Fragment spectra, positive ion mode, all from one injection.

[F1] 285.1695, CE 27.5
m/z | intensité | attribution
285.1689 | 1.000 | C15H25O5+ precursor
81.0341 | 0.964 | C5H5O+
193.1222 | 0.936 | C12H17O2+ (loss of C3H8O3)
85.0290 | 0.825 | C4H5O2+
211.1327 | 0.582 | C12H19O3+ (loss of C3H6O2)
91.0547 | 0.494 | C7H7+
57.0343 | 0.490 | C3H5O+
81.0705 | 0.490 | C6H9+
79.0549 | 0.425 | C6H7+
95.0496 | 0.422 | C6H7O+
105.0702 | 0.410 | C8H9+
67.0550 | 0.393 | C5H7+
83.0862 | 0.379 | C6H11+
119.0857 | 0.308 | C9H11+
175.1117 | 0.299 | C12H15O+
93.0704 | 0.288 | C7H9+
147.1166 | 0.282 | C11H15+
55.0551 | 0.273 | C4H7+
157.1011 | 0.248 | C12H13+
111.0807 | 0.209 | C7H11O+
95.0860 | 0.196 | C7H11+
83.0498 | 0.192 | C5H7O+
121.1013 | 0.175 | C9H13+
129.0700 | 0.161 | C10H9+
131.0857 | 0.159 | C10H11+
133.1012 | 0.152 | C10H13+
107.0859 | 0.116 | C8H11+
267.1577 | 0.116 | 
71.0499 | 0.114 | C4H7O+
69.0707 | 0.108 | C5H9+
107.0495 | 0.103 | C7H7O+
149.0962 | 0.096 | C10H13O+
109.0653 | 0.091 | C7H9O+
165.1275 | 0.079 | C11H17O+
253.0865 | 0.072 | 
69.0343 | 0.068 | C4H5O+
Likely formula C15H24O5 ([M+H]+, ion C15H25O5+). Likely class: Fatty Acyls. (p = 0.73).
Candidates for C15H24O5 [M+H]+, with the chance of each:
  O=C(CCCCCCCc1ccco1)OCC(O)CO (in silico), p=0.11
  CCC=CCC1C(=O)CCC1CC(=O)OCC(O)CO, p=0.10
  other, p=0.79

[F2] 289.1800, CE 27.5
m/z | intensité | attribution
271.1692 | 1.000 | C18H23O2+ (loss of H2O)
145.0648 | 0.802 | C10H9O+
117.0702 | 0.714 | C9H9+
55.0551 | 0.500 | C4H7+
79.0549 | 0.311 | C6H7+
97.1017 | 0.249 | C7H13+
67.0550 | 0.224 | C5H7+
81.0705 | 0.217 | C6H9+
107.0858 | 0.198 | C8H11+
125.0963 | 0.171 | C8H13O+
91.0548 | 0.167 | C7H7+
119.0857 | 0.155 | C9H11+
83.0862 | 0.147 | C6H11+
115.0545 | 0.142 | C9H7+
289.1790 | 0.130 | C18H25O3+ precursor
93.0704 | 0.125 | C7H9+
143.0857 | 0.121 | C11H11+
157.1013 | 0.103 | C12H13+
131.0857 | 0.098 | C10H11+
135.0807 | 0.090 | C9H11O+
225.1639 | 0.088 | C17H21+ (loss of CH2O2 + H2O)
69.0706 | 0.087 | C5H9+
105.0703 | 0.085 | C8H9+
253.1586 | 0.084 | C18H21O+ (loss of 2 H2O)
189.1120 | 0.082 | 
55.0188 | 0.079 | C3H3O+
243.1740 | 0.076 | 
159.0805 | 0.067 | C11H11O+
109.1016 | 0.055 | C8H13+
88.0764 | 0.054 | 
145.1013 | 0.054 | C11H13+
95.0860 | 0.053 | C7H11+
129.0701 | 0.045 | C10H9+
272.1726 | 0.044 | 
83.0498 | 0.043 | C5H7O+
133.1012 | 0.040 | C10H13+
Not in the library, but it fragments like FA 18:4;O offset by -4.0313 = -H4. Likely C18H24O3, observed as [M+H]+. Reads as four fewer hydrogens (two more double bonds or rings). The link is tentative.

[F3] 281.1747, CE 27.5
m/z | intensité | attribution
79.0549 | 1.000 | C6H7+
67.0550 | 0.796 | C5H7+
93.0704 | 0.696 | C7H9+
281.1746 | 0.663 | C16H25O4+ precursor
81.0705 | 0.650 | C6H9+
91.0548 | 0.628 | C7H7+
105.0703 | 0.486 | C8H9+
147.1169 | 0.415 | C11H15+
95.0860 | 0.373 | C7H11+
55.0551 | 0.339 | C4H7+
83.0498 | 0.331 | C5H7O+
171.1168 | 0.303 | C13H15+
95.0497 | 0.300 | C6H7O+
57.0344 | 0.279 | C3H5O+
119.0858 | 0.276 | C9H11+
107.0859 | 0.223 | C8H11+
161.1327 | 0.211 | C12H17+
129.0701 | 0.188 | C10H9+
207.1382 | 0.166 | C13H19O2+ (loss of C3H6O2)
69.0707 | 0.153 | C5H9+
189.1273 | 0.148 | C13H17O+ (loss of C3H8O3)
145.1012 | 0.143 | C11H13+
133.1013 | 0.131 | C10H13+
81.0342 | 0.124 | C5H5O+
107.0494 | 0.109 | C7H7O+
143.0858 | 0.101 | C11H11+
117.0701 | 0.094 | C9H9+
83.0861 | 0.090 | C6H11+
109.0652 | 0.085 | C7H9O+
53.0394 | 0.078 | C4H5+
109.1014 | 0.075 | C8H13+
123.0807 | 0.075 | C8H11O+
97.0654 | 0.067 | C6H9O+
55.0187 | 0.061 | C3H3O+
97.1017 | 0.055 | C7H13+
161.0964 | 0.055 | C11H13O+
The ion is C16H25O4+. (p = 1.00).

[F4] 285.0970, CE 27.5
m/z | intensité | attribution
151.0390 | 1.000 | C8H7O3+
95.0497 | 0.736 | C6H7O+
147.0805 | 0.425 | C10H11O+
123.0443 | 0.369 | C7H7O2+
105.0703 | 0.347 | C8H9+
203.0703 | 0.316 | C12H11O3+ (loss of CH6O4)
133.0649 | 0.297 | C9H9O+
175.0755 | 0.291 | C11H11O2+
221.0809 | 0.291 | C12H13O4+ (loss of CH2O2 + H2O)
267.0863 | 0.286 | C13H15O6+ (loss of H2O)
91.0548 | 0.285 | C7H7+
129.0700 | 0.250 | C10H9+
249.0758 | 0.244 | C13H13O5+ (loss of 2 H2O)
239.0914 | 0.226 | C12H15O5+ (loss of CH2O2)
125.0235 | 0.219 | C6H5O3+
79.0549 | 0.202 | C6H7+
153.0546 | 0.189 | C8H9O3+
107.0494 | 0.182 | C7H7O+
133.0285 | 0.181 | C8H5O2+
157.0648 | 0.178 | C11H9O+
159.0442 | 0.162 | C10H7O2+
119.0858 | 0.158 | C9H11+
169.0495 | 0.144 | C8H9O4+
81.0342 | 0.132 | C5H5O+
185.0599 | 0.126 | C12H9O2+
67.0551 | 0.121 | C5H7+
161.0598 | 0.121 | C10H9O2+
285.0949 | 0.117 | C13H17O7+ precursor
149.0596 | 0.116 | C9H9O2+
177.0547 | 0.116 | C10H9O3+
197.0444 | 0.115 | C9H9O5+ (loss of C4H8O2)
121.0650 | 0.110 | C8H9O+
135.0442 | 0.103 | C8H7O2+
161.0233 | 0.094 | 
131.0858 | 0.091 | C10H11+
109.0653 | 0.089 | C7H9O+
Likely formula C13H16O7 ([M+H]+, ion C13H17O7+). (p = 0.84).

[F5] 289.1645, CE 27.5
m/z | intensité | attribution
235.1328 | 1.000 | C14H19O3+ (loss of 3 H2O)
217.1223 | 0.985 | C14H17O2+ (loss of H8O4)
121.0650 | 0.896 | C8H9O+
253.1433 | 0.548 | C14H21O4+ (loss of 2 H2O)
93.0704 | 0.538 | C7H9+
147.1168 | 0.457 | C11H15+
81.0705 | 0.433 | C6H9+
95.0860 | 0.417 | C7H11+
105.0703 | 0.358 | C8H9+
211.1329 | 0.347 | C12H19O3+ (loss of C2H6O3)
109.0651 | 0.337 | C7H9O+
193.1223 | 0.314 | C12H17O2+ (loss of C2H8O4)
175.1119 | 0.311 | C12H15O+
97.0653 | 0.290 | C6H9O+
199.1119 | 0.286 | C14H15O+ (loss of H10O5)
107.0859 | 0.282 | C8H11+
111.0807 | 0.267 | C7H11O+
189.1275 | 0.236 | C13H17O+
139.0753 | 0.235 | C8H11O2+
99.0446 | 0.226 | C5H7O2+
169.1222 | 0.205 | C10H17O2+
133.1014 | 0.194 | C10H13+
83.0499 | 0.193 | C5H7O+
119.0858 | 0.190 | C9H11+
207.1379 | 0.183 | C13H19O2+ (loss of CH6O4)
79.0549 | 0.171 | C6H7+
165.1276 | 0.168 | C11H17O+
69.0707 | 0.162 | C5H9+
171.1170 | 0.156 | C13H15+
95.0497 | 0.154 | C6H7O+
229.1428 | 0.150 | 
67.0551 | 0.147 | C5H7+
125.0598 | 0.144 | C7H9O2+
157.0997 | 0.141 | 
135.0803 | 0.133 | C9H11O+
159.0655 | 0.129 | C7H11O4+
Likely formula C14H24O6 ([M+H]+, ion C14H25O6+). (p = 0.98).
Candidates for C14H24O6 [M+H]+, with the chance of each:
  3,10-dihydroxy-4,9-dimethyldodec-6-enedioic acid, CC(CC=CCC(C)C(O)CC(=O)O)C(O)CC(=O)O, p=0.30
  other, p=0.70

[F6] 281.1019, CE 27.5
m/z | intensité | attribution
165.0547 | 1.000 | C9H9O3+
133.0285 | 0.434 | C8H5O2+
203.0702 | 0.315 | C12H11O3+ (loss of C2H6O3)
161.0233 | 0.311 | C9H5O3+
281.1005 | 0.291 | C14H17O6+ precursor
95.0497 | 0.282 | C6H7O+
129.0700 | 0.255 | C10H9+
175.0753 | 0.244 | C11H11O2+
151.0389 | 0.243 | C8H7O3+
157.0648 | 0.240 | C11H9O+
185.0597 | 0.220 | C12H9O2+ (loss of C2H8O4)
105.0702 | 0.196 | C8H9+
91.0548 | 0.176 | C7H7+
123.0442 | 0.174 | C7H7O2+
79.0549 | 0.168 | C6H7+
231.0652 | 0.162 | C13H11O4+ (loss of CH6O2)
133.0647 | 0.159 | C9H9O+
147.0805 | 0.154 | C10H11O+
105.0340 | 0.148 | C7H5O+
213.0546 | 0.138 | C13H9O3+ (loss of CH8O3)
179.0338 | 0.137 | C9H7O4+
249.0745 | 0.107 | 
67.0550 | 0.100 | C5H7+
107.0495 | 0.095 | C7H7O+
211.0602 | 0.087 | C10H11O5+ (loss of C4H6O)
128.0621 | 0.083 | 
119.0857 | 0.081 | C9H11+
161.0596 | 0.078 | C10H9O2+
117.0703 | 0.071 | C9H9+
131.0857 | 0.065 | C10H11+
137.0597 | 0.063 | C8H9O2+
135.0444 | 0.061 | C8H7O2+
145.0648 | 0.059 | C10H9O+
193.0498 | 0.056 | C10H9O4+ (loss of C4H8O2)
115.0547 | 0.053 | C9H7+
55.0187 | 0.051 | C3H3O+
Likely formula C14H16O6 ([M+H]+, ion C14H17O6+). (p = 0.72).

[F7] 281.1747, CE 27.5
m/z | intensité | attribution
113.0600 | 1.000 | C6H9O2+
95.0497 | 0.272 | C6H7O+
85.0654 | 0.227 | C5H9O+
57.0344 | 0.210 | C3H5O+
67.0550 | 0.121 | C5H7+
245.1535 | 0.082 | C16H21O2+ (loss of 2 H2O)
263.1642 | 0.064 | C16H23O3+ (loss of H2O)
107.0494 | 0.027 | 
135.0807 | 0.024 | 
79.0549 | 0.022 | 
107.0857 | 0.021 | 
109.0649 | 0.020 | 
131.0855 | 0.020 | 
149.0959 | 0.020 | 
The ion is C16H25O4+. (p = 0.99).

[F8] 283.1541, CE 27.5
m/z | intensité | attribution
69.0707 | 1.000 | C5H9+
151.1118 | 0.523 | C10H15O+
97.0289 | 0.425 | C5H5O2+
123.1171 | 0.279 | C9H15+
81.0706 | 0.235 | C6H9+
283.1537 | 0.151 | C15H23O5+ precursor
67.0551 | 0.094 | C5H7+
69.0343 | 0.092 | C4H5O+
95.0861 | 0.089 | C7H11+
109.1017 | 0.083 | C8H13+
107.0859 | 0.064 | C8H11+
121.1015 | 0.056 | C9H13+
265.1443 | 0.052 | C15H21O4+ (loss of H2O)
95.0496 | 0.045 | C6H7O+
93.0703 | 0.044 | C7H9+
247.1333 | 0.043 | C15H19O3+ (loss of 2 H2O)
105.0704 | 0.040 | C8H9+
109.0651 | 0.040 | C7H9O+
85.0292 | 0.035 | 
79.0549 | 0.034 | 
115.0392 | 0.033 | 
91.0548 | 0.032 | 
83.0495 | 0.030 | 
57.0707 | 0.029 | 
55.0552 | 0.028 | 
119.0859 | 0.028 | 
133.1011 | 0.028 | 
131.0857 | 0.026 | 
71.0498 | 0.021 | 
83.0863 | 0.021 | 
123.0807 | 0.021 | 
135.0807 | 0.020 | 
The ion is C15H23O5+. (p = 0.99).

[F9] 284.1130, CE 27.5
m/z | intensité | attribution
284.1127 | 1.000 | C13H18NO6+ precursor
236.0916 | 0.258 | C12H14NO4+ (loss of CH4O2)
254.1022 | 0.230 | C12H16NO5+ (loss of CH2O)
222.1123 | 0.195 | C12H16NO3+ (loss of CH2O3)
204.1019 | 0.127 | C12H14NO2+ (loss of CH4O4)
172.0756 | 0.053 | C11H10NO+
266.1023 | 0.053 | C13H16NO5+ (loss of H2O)
178.0861 | 0.047 | C10H12NO2+
218.0812 | 0.046 | C12H12NO3+ (loss of CH6O3)
120.0809 | 0.045 | C8H10N+
190.0861 | 0.034 | C11H12NO2+ (loss of C2H6O4)
204.0662 | 0.034 | C11H10NO3+ (loss of C2H8O3)
146.0598 | 0.033 | C9H8NO+
196.0970 | 0.030 | C10H14NO3+ (loss of C3H4O3)
192.1018 | 0.027 | C11H14NO2+ (loss of C2H4O4)
130.0653 | 0.021 | C9H8N+
206.1173 | 0.019 | C12H16NO2+ (loss of CH2O4)
222.0801 | 0.018 | 
87.0446 | 0.015 | C4H7O2+
118.0653 | 0.015 | C8H8N+
144.0810 | 0.015 | C10H10N+
176.0703 | 0.015 | C10H10NO2+
164.0704 | 0.012 | C9H10NO2+
248.0919 | 0.012 | C13H14NO4+ (loss of 2 H2O)
252.0868 | 0.011 | C12H14NO5+ (loss of CH4O)
91.0548 | 0.009 | 
148.0758 | 0.009 | 
158.0600 | 0.009 | 
255.1058 | 0.009 | 
103.0546 | 0.007 | 
186.0549 | 0.007 | 
216.0647 | 0.007 | 
223.1162 | 0.007 | 
237.0948 | 0.007 | 
106.0657 | 0.006 | 
115.0546 | 0.006 | 
The ion is C13H18NO6+. (p = 0.99).

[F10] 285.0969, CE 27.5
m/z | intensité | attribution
151.0391 | 1.000 | C8H7O3+
95.0497 | 0.658 | C6H7O+
221.0808 | 0.368 | C12H13O4+ (loss of CH2O2 + H2O)
153.0546 | 0.355 | C8H9O3+
123.0442 | 0.341 | C7H7O2+
147.0805 | 0.333 | C10H11O+
239.0913 | 0.325 | C12H15O5+ (loss of CH2O2)
105.0702 | 0.299 | C8H9+
203.0704 | 0.274 | C12H11O3+ (loss of CH6O4)
175.0755 | 0.273 | C11H11O2+
125.0235 | 0.252 | C6H5O3+
91.0548 | 0.234 | C7H7+
267.0861 | 0.224 | C13H15O6+ (loss of H2O)
133.0650 | 0.200 | C9H9O+
133.0285 | 0.194 | C8H5O2+
129.0701 | 0.190 | C10H9+
169.0497 | 0.187 | C8H9O4+
249.0757 | 0.186 | C13H13O5+ (loss of 2 H2O)
159.0441 | 0.154 | C10H7O2+
107.0496 | 0.143 | C7H7O+
197.0448 | 0.141 | C9H9O5+ (loss of C4H8O2)
157.0650 | 0.137 | C11H9O+
119.0860 | 0.134 | C9H11+
81.0341 | 0.131 | C5H5O+
79.0550 | 0.120 | C6H7+
185.0601 | 0.120 | C12H9O2+
67.0551 | 0.111 | C5H7+
149.0597 | 0.109 | C9H9O2+
161.0596 | 0.103 | C10H9O2+
177.0553 | 0.096 | C10H9O3+
161.0234 | 0.092 | 
135.0441 | 0.084 | C8H7O2+
93.0704 | 0.082 | C7H9+
105.0337 | 0.079 | C7H5O+
285.0941 | 0.078 | C13H17O7+ precursor
117.0698 | 0.073 | C9H9+
Likely formula C13H16O7 ([M+H]+, ion C13H17O7+). (p = 0.84).

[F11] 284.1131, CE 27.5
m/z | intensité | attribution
284.1133 | 1.000 | C13H18NO6+ precursor
222.1125 | 0.592 | C12H16NO3+ (loss of CH2O3)
178.0863 | 0.513 | C10H12NO2+
240.1231 | 0.448 | C12H18NO4+ (loss of CO2)
146.0601 | 0.381 | C9H8NO+
266.1025 | 0.348 | C13H16NO5+ (loss of H2O)
220.0970 | 0.158 | C12H14NO3+ (loss of CH2O2 + H2O)
118.0655 | 0.116 | C8H8N+
196.0969 | 0.105 | C10H14NO3+ (loss of C3H4O3)
206.0812 | 0.092 | C11H12NO3+ (loss of C2H6O3)
248.0919 | 0.080 | C13H14NO4+ (loss of 2 H2O)
188.0705 | 0.063 | C11H10NO2+ (loss of C2H8O4)
164.0707 | 0.062 | C9H10NO2+
190.0864 | 0.060 | C11H12NO2+ (loss of C2H6O4)
144.0446 | 0.054 | C9H6NO+
208.0970 | 0.053 | C11H14NO3+ (loss of C2H4O3)
216.0659 | 0.042 | C12H10NO3+ (loss of CH8O3)
162.0552 | 0.041 | C9H8NO2+
234.0763 | 0.040 | C12H12NO4+ (loss of CH6O2)
252.1226 | 0.039 | 
160.0761 | 0.037 | C10H10NO+
91.0547 | 0.033 | C7H7+
182.0816 | 0.032 | C9H12NO3+
117.0574 | 0.027 | 
176.0709 | 0.027 | C10H10NO2+
172.0387 | 0.026 | C10H6NO2+
190.0499 | 0.025 | C10H8NO3+ (loss of C3H10O3)
136.0757 | 0.023 | 
134.0968 | 0.021 | 
210.1130 | 0.020 | 
162.0918 | 0.019 | 
223.1156 | 0.018 | 
120.0448 | 0.017 | 
120.0811 | 0.016 | 
179.0897 | 0.015 | 
241.1268 | 0.015 | 
Likely formula C13H17NO6 ([M+H]+, ion C13H18NO6+). (p = 0.84).
Candidates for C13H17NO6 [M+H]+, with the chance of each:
  COC(=O)C1=CN(CC(=O)O)C(O)C2C(CO)=CCC12, p=0.10
  COC(=O)C1=CN(CCO)C(=O)C2C(C(=O)O)CCC12 (in silico), p=0.06
  other, p=0.84

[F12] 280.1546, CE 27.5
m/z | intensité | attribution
120.0810 | 1.000 | C8H10N+
220.1332 | 0.908 | C13H18NO2+ (loss of C2H4O2)
280.1542 | 0.523 | C15H22NO4+ precursor
234.1491 | 0.060 | C14H20NO2+ (loss of CH2O2)
149.0233 | 0.042 | C8H5O3+
59.0500 | 0.041 | C3H7O+
150.0267 | 0.041 | 
221.1373 | 0.024 | 
55.0550 | 0.020 | 
The ion is C15H22NO4+. Likely class: Carboxylic acids and derivatives. (p = 1.00).

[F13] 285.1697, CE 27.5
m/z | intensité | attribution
81.0706 | 1.000 | C6H9+
93.0704 | 0.847 | C7H9+
107.0859 | 0.638 | C8H11+
105.0702 | 0.628 | C8H9+
119.0858 | 0.621 | C9H11+
285.1700 | 0.461 | C15H25O5+ precursor
135.1169 | 0.437 | C10H15+
249.1487 | 0.416 | C15H21O3+ (loss of 2 H2O)
95.0860 | 0.392 | C7H11+
267.1593 | 0.392 | C15H23O4+ (loss of H2O)
91.0548 | 0.358 | C7H7+
231.1382 | 0.353 | C15H19O2+ (loss of 3 H2O)
133.1012 | 0.352 | C10H13+
69.0342 | 0.332 | C4H5O+
109.0653 | 0.332 | C7H9O+
121.1011 | 0.322 | C9H13+
67.0552 | 0.319 | C5H7+
79.0548 | 0.315 | C6H7+
95.0496 | 0.310 | C6H7O+
145.1011 | 0.306 | C11H13+
147.1166 | 0.294 | C11H15+
143.0857 | 0.290 | C11H11+
97.0288 | 0.283 | C5H5O2+
219.1376 | 0.265 | C14H19O2+ (loss of CH6O3)
81.0343 | 0.253 | C5H5O+
85.0291 | 0.252 | C4H5O2+
159.1171 | 0.252 | C12H15+
177.1273 | 0.241 | C12H17O+
109.1016 | 0.228 | C8H13+
131.0855 | 0.228 | C10H11+
175.1112 | 0.228 | C12H15O+
83.0497 | 0.225 | C5H7O+
117.0697 | 0.212 | C9H9+
57.0344 | 0.204 | C3H5O+
253.0854 | 0.203 | 
157.1015 | 0.189 | C12H13+
The ion is C15H25O5+. (p = 0.97).

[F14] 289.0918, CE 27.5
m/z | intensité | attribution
127.0392 | 1.000 | C6H7O3+
109.0288 | 0.238 | C6H5O2+
119.0192 | 0.237 | 
81.0342 | 0.185 | C5H5O+
99.0446 | 0.167 | C5H7O2+
101.0088 | 0.117 | 
247.0300 | 0.109 | 
215.0038 | 0.104 | 
161.0297 | 0.095 | 
85.0291 | 0.089 | C4H5O2+
187.0089 | 0.089 | 
97.0290 | 0.079 | C5H5O2+
53.0395 | 0.078 | C4H5+
71.0500 | 0.073 | C4H7O+
69.0343 | 0.072 | C4H5O+
133.0347 | 0.068 | 
115.0244 | 0.057 | 
143.0190 | 0.040 | C2H7O7+
168.9982 | 0.034 | 
217.0194 | 0.033 | 
57.0345 | 0.030 | 
137.0302 | 0.030 | 
189.0243 | 0.029 | 
229.0194 | 0.028 | 
196.9928 | 0.027 | 
205.0193 | 0.027 | 
131.0192 | 0.026 | 
147.0507 | 0.026 | 
71.0135 | 0.024 | 
173.0298 | 0.023 | 
129.0401 | 0.022 | 
55.0187 | 0.020 | 
The ion is C12H17O8+. (p = 1.00).

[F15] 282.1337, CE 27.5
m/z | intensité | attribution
282.1334 | 1.000 | C14H20NO5+ precursor
250.1073 | 0.627 | C13H16NO4+ (loss of CH4O)
178.0862 | 0.212 | C10H12NO2+
146.0600 | 0.190 | C9H8NO+
218.0812 | 0.098 | C12H12NO3+ (loss of C2H8O2)
118.0654 | 0.054 | C8H8N+
164.0708 | 0.041 | C9H10NO2+
208.0971 | 0.033 | C11H14NO3+ (loss of C3H6O2)
252.0864 | 0.031 | C12H14NO5+ (loss of C2H6)
117.0576 | 0.027 | 
190.0858 | 0.026 | C11H12NO2+ (loss of C3H8O3)
251.1106 | 0.025 | 
144.0809 | 0.022 | 
224.0918 | 0.020 | 
204.1019 | 0.018 | 
91.0547 | 0.015 | 
222.1124 | 0.015 | 
236.0918 | 0.014 | 
The ion is C14H20NO5+. (p = 0.99).
Candidates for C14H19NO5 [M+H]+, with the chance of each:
  Sanfetrinem, COC1CCCC2C1=C(C(=O)O)N1C(=O)C(C(C)O)C21, p=0.10
  other, p=0.90

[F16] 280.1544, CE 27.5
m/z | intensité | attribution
120.0810 | 1.000 | C8H10N+
220.1331 | 0.857 | C13H18NO2+ (loss of C2H4O2)
280.1543 | 0.564 | C15H22NO4+ precursor
59.0500 | 0.047 | C3H7O+
149.0233 | 0.032 | 
150.0269 | 0.026 | 
151.0993 | 0.023 | 
221.1371 | 0.022 | 
The ion is C15H22NO4+. Likely class: Carboxylic acids and derivatives. (p = 1.00).

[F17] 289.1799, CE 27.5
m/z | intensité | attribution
159.0805 | 1.000 | C11H11O+
289.1797 | 0.956 | C18H25O3+ precursor
271.1693 | 0.323 | C18H23O2+ (loss of H2O)
55.0551 | 0.264 | C4H7+
119.0858 | 0.248 | C9H11+
79.0549 | 0.213 | C6H7+
91.0548 | 0.212 | C7H7+
57.0344 | 0.200 | C3H5O+
135.0806 | 0.187 | C9H11O+
67.0550 | 0.179 | C5H7+
253.1586 | 0.170 | C18H21O+ (loss of 2 H2O)
81.0706 | 0.163 | C6H9+
105.0703 | 0.141 | C8H9+
117.0702 | 0.138 | C9H9+
121.0650 | 0.125 | C8H9O+
147.0805 | 0.114 | C10H11O+
107.0496 | 0.106 | C7H7O+
97.1017 | 0.102 | C7H13+
107.0860 | 0.100 | C8H11+
93.0704 | 0.094 | C7H9+
83.0863 | 0.092 | C6H11+
233.1537 | 0.092 | C15H21O2+ (loss of C3H4O)
145.0647 | 0.089 | C10H9O+
109.0651 | 0.081 | C7H9O+
163.0752 | 0.079 | C10H11O2+
185.0961 | 0.077 | C13H13O+
131.0858 | 0.075 | C10H11+
109.1016 | 0.071 | C8H13+
161.0963 | 0.071 | C11H13O+
95.0497 | 0.067 | C6H7O+
173.0959 | 0.063 | C12H13O+
69.0707 | 0.060 | C5H9+
125.0962 | 0.058 | C8H13O+
145.1012 | 0.055 | C11H13+
55.0187 | 0.054 | C3H3O+
129.0700 | 0.053 | C10H9+
The ion is C18H25O3+. (p = 1.00).

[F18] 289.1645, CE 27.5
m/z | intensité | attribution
235.1328 | 1.000 | C14H19O3+ (loss of 3 H2O)
217.1224 | 0.990 | C14H17O2+ (loss of H8O4)
121.0650 | 0.775 | C8H9O+
253.1434 | 0.563 | C14H21O4+ (loss of 2 H2O)
93.0704 | 0.536 | C7H9+
147.1168 | 0.536 | C11H15+
81.0706 | 0.444 | C6H9+
95.0861 | 0.440 | C7H11+
105.0703 | 0.408 | C8H9+
193.1224 | 0.362 | C12H17O2+ (loss of C2H8O4)
109.0652 | 0.351 | C7H9O+
175.1118 | 0.345 | C12H15O+
211.1328 | 0.328 | C12H19O3+ (loss of C2H6O3)
107.0858 | 0.281 | C8H11+
97.0652 | 0.268 | C6H9O+
99.0446 | 0.263 | C5H7O2+
199.1120 | 0.261 | C14H15O+ (loss of H10O5)
189.1272 | 0.259 | C13H17O+
119.0859 | 0.219 | C9H11+
139.0754 | 0.218 | C8H11O2+
111.0807 | 0.208 | C7H11O+
133.1011 | 0.206 | C10H13+
169.1222 | 0.202 | C10H17O2+
207.1384 | 0.201 | C13H19O2+ (loss of CH6O4)
83.0498 | 0.188 | C5H7O+
95.0497 | 0.187 | C6H7O+
79.0549 | 0.180 | C6H7+
125.0598 | 0.176 | C7H9O2+
229.1434 | 0.171 | C12H21O4+ (loss of C2H4O2)
157.1013 | 0.169 | C12H13+
69.0706 | 0.159 | C5H9+
159.0652 | 0.159 | C7H11O4+
165.1272 | 0.156 | C11H17O+
171.1168 | 0.146 | C13H15+
67.0550 | 0.144 | C5H7+
91.0547 | 0.139 | C7H7+
Likely formula C14H24O6 ([M+H]+, ion C14H25O6+). (p = 0.98).
Candidates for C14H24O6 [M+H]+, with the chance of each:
  3,10-dihydroxy-4,9-dimethyldodec-6-enedioic acid, CC(CC=CCC(C)C(O)CC(=O)O)C(O)CC(=O)O, p=0.30
  other, p=0.70
